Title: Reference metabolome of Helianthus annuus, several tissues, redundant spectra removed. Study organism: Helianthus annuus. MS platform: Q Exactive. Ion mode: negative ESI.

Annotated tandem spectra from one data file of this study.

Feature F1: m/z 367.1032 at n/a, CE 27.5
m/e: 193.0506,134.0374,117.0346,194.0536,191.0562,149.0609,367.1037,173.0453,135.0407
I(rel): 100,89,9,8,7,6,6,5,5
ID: [M-H]- of 3-O-Feruloylquinic acid (C17H20O9); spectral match. COc1cc(C=CC(=O)OC2CC(O)(C(=O)O)CC(O)C2O)ccc1O. Belongs to Organic oxygen compounds > Organooxygen compounds.
Peak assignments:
m/z 117.0346 C8H5O-
m/z 134.0374 C8H6O2-•
m/z 149.0609 C9H9O2-
m/z 173.0453 C7H9O5-
m/z 191.0562 C7H11O6- quinate
m/z 193.0506 C10H9O4-
m/z 367.1037 C17H19O9- precursor

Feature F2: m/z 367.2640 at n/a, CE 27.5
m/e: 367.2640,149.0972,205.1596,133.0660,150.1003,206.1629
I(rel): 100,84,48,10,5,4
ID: Likely formula C25H36O2 ([M-H]-, ion C25H35O2-). Likely class: Benzene and substituted derivatives.
Peak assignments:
m/z 133.0660 C9H9O-
m/z 149.0972 C10H13O-
m/z 205.1596 C14H21O-
m/z 367.2640 C25H35O2- precursor
Ranked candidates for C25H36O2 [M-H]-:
CC(C)(C)CC(C)(C)c1ccc(O)c(Cc2cc(C(C)(C)C)ccc2O)c1 (in silico) (0.18)
CC(C)(C)c1cc(Cc2cccc(C(C)(C)C)c2O)c(O)c(C(C)(C)C)c1 (0.04)
CC(C)(C)c1ccc(O)c(Cc2cc(C(C)(C)C)cc(C(C)(C)C)c2O)c1 (in silico) (0.03)
something else (0.75)

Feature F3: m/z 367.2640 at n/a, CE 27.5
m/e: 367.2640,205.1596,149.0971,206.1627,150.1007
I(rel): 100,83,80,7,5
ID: Likely formula C25H36O2 ([M-H]-, ion C25H35O2-). Likely class: Benzene and substituted derivatives.
Peak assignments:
m/z 149.0971 C10H13O-
m/z 205.1596 C14H21O-
m/z 367.2640 C25H35O2- precursor
Ranked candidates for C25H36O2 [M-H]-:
CC(C)(C)CC(C)(C)c1ccc(O)c(Cc2cc(C(C)(C)C)ccc2O)c1 (in silico) (0.18)
CC(C)(C)c1cc(Cc2cccc(C(C)(C)C)c2O)c(O)c(C(C)(C)C)c1 (0.04)
CC(C)(C)c1ccc(O)c(Cc2cc(C(C)(C)C)cc(C(C)(C)C)c2O)c1 (in silico) (0.03)
something else (0.75)

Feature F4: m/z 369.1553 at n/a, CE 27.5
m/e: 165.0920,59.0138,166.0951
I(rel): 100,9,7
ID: Likely formula C18H26O8 ([M-H]-, ion C18H25O8-).
Peak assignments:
m/z 59.0138 C2H3O2-
m/z 165.0920 C10H13O2-

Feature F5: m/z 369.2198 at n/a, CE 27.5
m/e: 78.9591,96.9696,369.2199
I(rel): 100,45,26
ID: Likely formula C20H35O4P ([M-H]-, ion C20H34O4P-). Likely class: Prenol lipids.
Peak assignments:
m/z 78.9591 O3P-
m/z 96.9696 H2O4P-
m/z 369.2199 C20H34O4P- precursor
Ranked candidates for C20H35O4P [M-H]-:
CC(C)=CCCC(C)=CCCC(C)=CCCC(C)=CCOP(=O)(O)O (0.25)
C=C1CCC2C(C)(C)CCCC2(C)C1CCC(C)=CCOP(=O)(O)O (in silico) (0.03)
something else (0.72)

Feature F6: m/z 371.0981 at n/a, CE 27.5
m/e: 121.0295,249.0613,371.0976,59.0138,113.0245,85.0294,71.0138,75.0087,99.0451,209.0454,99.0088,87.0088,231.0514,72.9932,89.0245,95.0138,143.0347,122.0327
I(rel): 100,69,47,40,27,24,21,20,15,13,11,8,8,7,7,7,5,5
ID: Neutral formula C16H20O10 ([M-H]-); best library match 6-(3-benzoyloxy-2-hydroxypropoxy)-3,4,5-trihydroxyoxane-2-carboxylic acid, SMILES O=C(OCC(O)COC1OC(C(=O)O)C(O)C(O)C1O)c1ccccc1. A positional isomer or stereoisomer could give the same spectrum. (Organooxygen compounds).
Peak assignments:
m/z 59.0138 C2H3O2-
m/z 71.0138 C3H3O2-
m/z 72.9932 C2HO3-
m/z 75.0087 C2H3O3-
m/z 85.0294 C4H5O2-
m/z 87.0088 C3H3O3-
m/z 89.0245 C3H5O3-
m/z 95.0138 C5H3O2-
m/z 99.0088 C4H3O3-
m/z 113.0245 C5H5O3-
m/z 121.0295 C7H5O2-
m/z 231.0514 C9H11O7-
m/z 371.0976 C16H19O10- precursor

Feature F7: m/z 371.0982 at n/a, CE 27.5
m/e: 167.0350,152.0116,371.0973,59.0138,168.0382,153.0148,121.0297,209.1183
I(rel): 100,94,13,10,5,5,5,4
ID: Likely formula C16H20O10 ([M-H]-, ion C16H19O10-). Likely class: Tannins.
Peak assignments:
m/z 59.0138 C2H3O2-
m/z 121.0297 C7H5O2-
m/z 152.0116 C7H4O4-•
m/z 167.0350 C8H7O4-
m/z 209.1183 C12H17O3-
m/z 371.0973 C16H19O10- precursor
Ranked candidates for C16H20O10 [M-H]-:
COc1cc(C(=O)O)ccc1OC1OC(COC(C)=O)C(O)C(O)C1O (in silico) (0.12)
something else (0.88)

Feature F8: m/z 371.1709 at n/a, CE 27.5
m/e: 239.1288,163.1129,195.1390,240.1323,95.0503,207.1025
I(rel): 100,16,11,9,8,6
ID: Likely formula C18H28O8 ([M-H]-, ion C18H27O8-).
Peak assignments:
m/z 95.0503 C6H7O-
m/z 163.1129 C11H15O-
m/z 195.1390 C12H19O2-
m/z 207.1025 C12H15O3-
m/z 239.1288 C13H19O4-

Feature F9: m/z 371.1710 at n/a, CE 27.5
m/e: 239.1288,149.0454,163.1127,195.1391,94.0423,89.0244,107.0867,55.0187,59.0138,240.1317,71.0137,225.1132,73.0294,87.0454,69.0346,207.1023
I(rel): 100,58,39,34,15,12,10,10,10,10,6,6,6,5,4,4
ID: Likely formula C18H28O8 ([M-H]-, ion C18H27O8-).
Peak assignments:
m/z 55.0187 C3H3O-
m/z 59.0138 C2H3O2-
m/z 69.0346 C4H5O-
m/z 71.0137 C3H3O2-
m/z 73.0294 C3H5O2-
m/z 87.0454 C4H7O2-
m/z 89.0244 C3H5O3-
m/z 94.0423 C6H6O-•
m/z 107.0867 C8H11-
m/z 149.0454 C5H9O5-
m/z 163.1127 C11H15O-
m/z 195.1391 C12H19O2-
m/z 207.1023 C12H15O3-
m/z 225.1132 C12H17O4-
m/z 239.1288 C13H19O4-

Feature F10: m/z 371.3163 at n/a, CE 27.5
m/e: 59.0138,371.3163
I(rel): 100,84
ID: Likely formula C22H44O4 ([M-H]-, ion C22H43O4-). Likely class: Fatty Acyls.
Peak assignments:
m/z 59.0138 C2H3O2-
m/z 371.3163 C22H43O4- precursor
Ranked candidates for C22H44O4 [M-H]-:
3,21-dihydroxybehenic acid, CC(O)CCCCCCCCCCCCCCCCCC(O)CC(=O)O (0.30)
3,22-dihydroxybehenic acid, O=C(O)CC(O)CCCCCCCCCCCCCCCCCCCO (0.16)
3,5-dihydroxydocosanoic acid, CCCCCCCCCCCCCCCCCC(O)CC(O)CC(=O)O (0.05)
something else (0.49)

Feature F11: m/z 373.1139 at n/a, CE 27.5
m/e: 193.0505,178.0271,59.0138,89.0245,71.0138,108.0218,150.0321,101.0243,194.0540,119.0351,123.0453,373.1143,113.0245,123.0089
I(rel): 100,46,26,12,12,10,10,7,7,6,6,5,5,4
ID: Likely formula C16H22O10 ([M-H]-, ion C16H21O10-). Likely class: Organooxygen compounds.
Peak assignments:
m/z 59.0138 C2H3O2-
m/z 71.0138 C3H3O2-
m/z 89.0245 C3H5O3-
m/z 101.0243 C4H5O3-
m/z 108.0218 C6H4O2-•
m/z 113.0245 C5H5O3-
m/z 119.0351 C4H7O4-
m/z 123.0453 C7H7O2-
m/z 178.0271 C9H6O4-•
m/z 193.0505 C10H9O4-
m/z 373.1143 C16H21O10- precursor
Ranked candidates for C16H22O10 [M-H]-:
COc1cc(C(=O)C(O)COC2OC(CO)C(O)C(O)C2O)ccc1O (in silico) (0.15)
COc1cc(C(=O)C(CO)OC2OC(CO)C(O)C(O)C2O)ccc1O (in silico) (0.06)
something else (0.79)

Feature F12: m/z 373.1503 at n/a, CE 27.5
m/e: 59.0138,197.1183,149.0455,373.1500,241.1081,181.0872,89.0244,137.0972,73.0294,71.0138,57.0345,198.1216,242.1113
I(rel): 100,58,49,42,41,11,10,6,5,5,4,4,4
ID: The ion is C17H25O9-.
Peak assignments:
m/z 57.0345 C3H5O-
m/z 59.0138 C2H3O2-
m/z 71.0138 C3H3O2-
m/z 73.0294 C3H5O2-
m/z 89.0244 C3H5O3-
m/z 137.0972 C9H13O-
m/z 149.0455 C5H9O5-
m/z 181.0872 C10H13O3-
m/z 197.1183 C11H17O3-
m/z 241.1081 C12H17O5-
m/z 373.1500 C17H25O9- precursor

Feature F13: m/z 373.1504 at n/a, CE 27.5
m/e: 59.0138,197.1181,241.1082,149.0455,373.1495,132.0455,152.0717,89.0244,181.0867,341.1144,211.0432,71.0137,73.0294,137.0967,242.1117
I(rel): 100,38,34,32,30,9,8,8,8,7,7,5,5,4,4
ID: Likely formula C17H26O9 ([M-H]-, ion C17H25O9-).
Peak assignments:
m/z 59.0138 C2H3O2-
m/z 71.0137 C3H3O2-
m/z 73.0294 C3H5O2-
m/z 89.0244 C3H5O3-
m/z 137.0967 C9H13O-
m/z 149.0455 C5H9O5-
m/z 181.0867 C10H13O3-
m/z 197.1181 C11H17O3-
m/z 241.1082 C12H17O5-
m/z 373.1495 C17H25O9- precursor
Ranked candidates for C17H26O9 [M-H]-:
CC(=CC=CCC(C)C(O)CC(=O)O)C(=O)OCC(O)C(O)C(=O)CO (in silico) (0.07)
CC(=CC=CCC(C)C(O)CC(=O)O)C(=O)OC1OCC(O)C(O)C1O (in silico) (0.07)
something else (0.86)

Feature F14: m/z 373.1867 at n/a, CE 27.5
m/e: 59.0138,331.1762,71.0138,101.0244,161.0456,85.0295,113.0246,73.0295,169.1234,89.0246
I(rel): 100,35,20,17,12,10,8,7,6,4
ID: Likely formula C18H30O8 ([M-H]-, ion C18H29O8-).
Peak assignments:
m/z 59.0138 C2H3O2-
m/z 71.0138 C3H3O2-
m/z 73.0295 C3H5O2-
m/z 85.0295 C4H5O2-
m/z 89.0246 C3H5O3-
m/z 101.0244 C4H5O3-
m/z 113.0246 C5H5O3-
m/z 161.0456 C6H9O5-
m/z 169.1234 C10H17O2-
m/z 331.1762 C16H27O7- (loss of C2H2O)

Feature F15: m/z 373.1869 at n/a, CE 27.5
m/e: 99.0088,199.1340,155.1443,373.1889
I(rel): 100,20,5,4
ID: Best ion formula, uncertain: C18H29O8-.
Peak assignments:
m/z 99.0088 C4H3O3-
m/z 155.1443 C10H19O-
m/z 199.1340 C11H19O3-
m/z 373.1889 C18H29O8- precursor

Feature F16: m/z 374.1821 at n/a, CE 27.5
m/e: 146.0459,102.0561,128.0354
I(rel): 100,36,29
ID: Best ion formula, uncertain: C17H28NO8-. Likely class: Carboxylic acids and derivatives.
Peak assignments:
m/z 102.0561 C4H8NO2-
m/z 128.0354 C5H6NO3-
m/z 146.0459 C5H8NO4-

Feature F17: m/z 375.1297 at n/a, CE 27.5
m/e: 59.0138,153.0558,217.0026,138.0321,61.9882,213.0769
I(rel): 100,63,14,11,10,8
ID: The ion is C16H23O10-. Likely class: Organooxygen compounds.
Peak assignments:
m/z 59.0138 C2H3O2-
m/z 138.0321 C7H6O3-•
m/z 153.0558 C8H9O3-
m/z 213.0769 C10H13O5-

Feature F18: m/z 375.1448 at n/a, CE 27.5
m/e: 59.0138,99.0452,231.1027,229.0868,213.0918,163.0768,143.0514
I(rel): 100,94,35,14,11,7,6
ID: Likely formula C20H24O7 ([M-H]-, ion C20H23O7-).
Peak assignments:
m/z 59.0138 C2H3O2-
m/z 99.0452 C5H7O2-
m/z 143.0514 C10H7O-
m/z 163.0768 C10H11O2-
m/z 229.0868 C14H13O3-
m/z 231.1027 C14H15O3-
Ranked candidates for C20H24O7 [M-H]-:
C=C1C(=O)CC2OC2(C)CC2OC(=O)C(=C)C2C(O)C1OC(=O)C(C)=CC (0.23)
Euparotin, C=C1C(=O)OC2C1C(OC(=O)C(C)=CC)CC1(CO1)C1C(O)C=C(C)C21O (0.05)
something else (0.72)

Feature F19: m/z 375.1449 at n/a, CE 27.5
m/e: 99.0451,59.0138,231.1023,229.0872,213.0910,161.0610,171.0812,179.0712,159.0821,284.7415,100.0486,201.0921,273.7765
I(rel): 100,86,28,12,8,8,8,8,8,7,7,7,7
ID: Likely formula C20H24O7 ([M-H]-, ion C20H23O7-).
Peak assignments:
m/z 59.0138 C2H3O2-
m/z 99.0451 C5H7O2-
m/z 159.0821 C11H11O-
m/z 161.0610 C10H9O2-
m/z 171.0812 C12H11O-
m/z 179.0712 C10H11O3-
m/z 201.0921 C13H13O2-
m/z 229.0872 C14H13O3-
Ranked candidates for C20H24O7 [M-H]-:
C=C1C(=O)CC2OC2(C)CC2OC(=O)C(=C)C2C(O)C1OC(=O)C(C)=CC (0.22)
Euparotin, C=C1C(=O)OC2C1C(OC(=O)C(C)=CC)CC1(CO1)C1C(O)C=C(C)C21O (0.05)
something else (0.73)

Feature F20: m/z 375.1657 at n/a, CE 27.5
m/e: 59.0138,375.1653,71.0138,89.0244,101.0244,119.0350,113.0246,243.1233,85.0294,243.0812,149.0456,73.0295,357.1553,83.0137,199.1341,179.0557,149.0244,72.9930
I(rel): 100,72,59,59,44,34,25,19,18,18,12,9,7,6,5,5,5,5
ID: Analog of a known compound (CC1=C(COC2OC(CO)C(O)C(O)C2O)C(C(CO)C(=O)O)CC1); mass difference +14.0157, +CH2. So [M-H]- of C17H28O9. Most simply one more CH2 (methylated form or homolog), position undetermined. The formula is firmer than the structure.
Peak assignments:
m/z 59.0138 C2H3O2-
m/z 71.0138 C3H3O2-
m/z 72.9930 C2HO3-
m/z 73.0295 C3H5O2-
m/z 83.0137 C4H3O2-
m/z 85.0294 C4H5O2-
m/z 89.0244 C3H5O3-
m/z 101.0244 C4H5O3-
m/z 113.0246 C5H5O3-
m/z 119.0350 C4H7O4-
m/z 149.0456 C5H9O5-
m/z 179.0557 C6H11O6-
m/z 375.1653 C17H27O9- precursor

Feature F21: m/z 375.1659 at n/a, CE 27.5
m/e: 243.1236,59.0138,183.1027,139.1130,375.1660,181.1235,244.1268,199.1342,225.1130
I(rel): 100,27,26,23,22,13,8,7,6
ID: Likely formula C17H28O9 ([M-H]-, ion C17H27O9-).
Peak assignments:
m/z 59.0138 C2H3O2-
m/z 139.1130 C9H15O-
m/z 181.1235 C11H17O2-
m/z 183.1027 C10H15O3-
m/z 199.1342 C11H19O3-
m/z 225.1130 C12H17O4-
m/z 243.1236 C12H19O5-
m/z 375.1660 C17H27O9- precursor
Ranked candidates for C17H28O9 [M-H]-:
CC(CC=CCC(C)C(O)CC(=O)O)C(=O)OC1OCC(O)C(O)C1O (in silico) (0.15)
something else (0.85)

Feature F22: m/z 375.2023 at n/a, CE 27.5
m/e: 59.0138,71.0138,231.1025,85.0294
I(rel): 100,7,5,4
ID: The ion is C18H31O8-.
Peak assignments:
m/z 59.0138 C2H3O2-
m/z 71.0138 C3H3O2-
m/z 85.0294 C4H5O2-

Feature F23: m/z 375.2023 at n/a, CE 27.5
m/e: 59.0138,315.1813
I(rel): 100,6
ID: The ion is C18H31O8-.
Peak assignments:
m/z 59.0138 C2H3O2-
m/z 315.1813 C16H27O6- (loss of C2H4O2)

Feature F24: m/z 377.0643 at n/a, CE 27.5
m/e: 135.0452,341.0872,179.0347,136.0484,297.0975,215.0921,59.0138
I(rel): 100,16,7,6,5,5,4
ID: Likely formula C15H18O9 ([M+Cl]-, ion C15H18ClO9-).
Peak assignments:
m/z 59.0138 C2H3O2-
m/z 135.0452 C8H7O2-
m/z 179.0347 C9H7O4-

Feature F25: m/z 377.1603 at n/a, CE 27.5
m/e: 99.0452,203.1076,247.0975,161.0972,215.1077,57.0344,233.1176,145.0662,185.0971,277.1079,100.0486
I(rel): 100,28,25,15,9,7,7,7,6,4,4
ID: Likely formula C20H26O7 ([M-H]-, ion C20H25O7-). Likely class: Prenol lipids.
Peak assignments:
m/z 57.0344 C3H5O-
m/z 99.0452 C5H7O2-
m/z 145.0662 C10H9O-
m/z 161.0972 C11H13O-
m/z 185.0971 C13H13O-
m/z 203.1076 C13H15O2-
m/z 215.1077 C14H15O2-
m/z 247.0975 C14H15O4-

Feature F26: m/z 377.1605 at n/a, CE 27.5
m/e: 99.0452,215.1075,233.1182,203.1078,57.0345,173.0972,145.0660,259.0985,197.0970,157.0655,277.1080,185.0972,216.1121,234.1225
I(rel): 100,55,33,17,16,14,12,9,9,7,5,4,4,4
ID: Likely formula C20H26O7 ([M-H]-, ion C20H25O7-). Likely class: Prenol lipids.
Peak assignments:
m/z 57.0345 C3H5O-
m/z 99.0452 C5H7O2-
m/z 145.0660 C10H9O-
m/z 157.0655 C11H9O-
m/z 173.0972 C12H13O-
m/z 185.0972 C13H13O-
m/z 197.0970 C14H13O-
m/z 203.1078 C13H15O2-
m/z 215.1075 C14H15O2-
m/z 233.1182 C14H17O3-
m/z 259.0985 C15H15O4-

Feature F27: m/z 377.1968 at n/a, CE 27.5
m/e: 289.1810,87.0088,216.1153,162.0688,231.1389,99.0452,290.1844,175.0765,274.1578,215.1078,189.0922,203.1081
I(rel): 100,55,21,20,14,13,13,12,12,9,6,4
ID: The ion is C21H29O6-.
Peak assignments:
m/z 87.0088 C3H3O3-
m/z 99.0452 C5H7O2-
m/z 162.0688 C10H10O2-•
m/z 175.0765 C11H11O2-
m/z 189.0922 C12H13O2-
m/z 203.1081 C13H15O2-
m/z 215.1078 C14H15O2-
m/z 216.1153 C14H16O2-•
m/z 231.1389 C15H19O2-
m/z 274.1578 C17H22O3-•
m/z 289.1810 C18H25O3- (loss of C3H4O3)

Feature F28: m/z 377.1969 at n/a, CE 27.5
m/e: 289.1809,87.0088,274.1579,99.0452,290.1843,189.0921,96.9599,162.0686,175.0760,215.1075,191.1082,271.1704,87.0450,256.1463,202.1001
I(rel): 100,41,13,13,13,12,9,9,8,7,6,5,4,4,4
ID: The ion is C21H29O6-.
Peak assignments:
m/z 87.0088 C3H3O3-
m/z 87.0450 C4H7O2-
m/z 99.0452 C5H7O2-
m/z 189.0921 C12H13O2-
m/z 191.1082 C12H15O2-
m/z 215.1075 C14H15O2-
m/z 271.1704 C18H23O2-
m/z 274.1579 C17H22O3-•
m/z 289.1809 C18H25O3- (loss of C3H4O3)

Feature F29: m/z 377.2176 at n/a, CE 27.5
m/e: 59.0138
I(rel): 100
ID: Likely formula C18H34O8 ([M-H]-, ion C18H33O8-). Likely class: Fatty Acyls.
Peak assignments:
m/z 59.0138 C2H3O2-
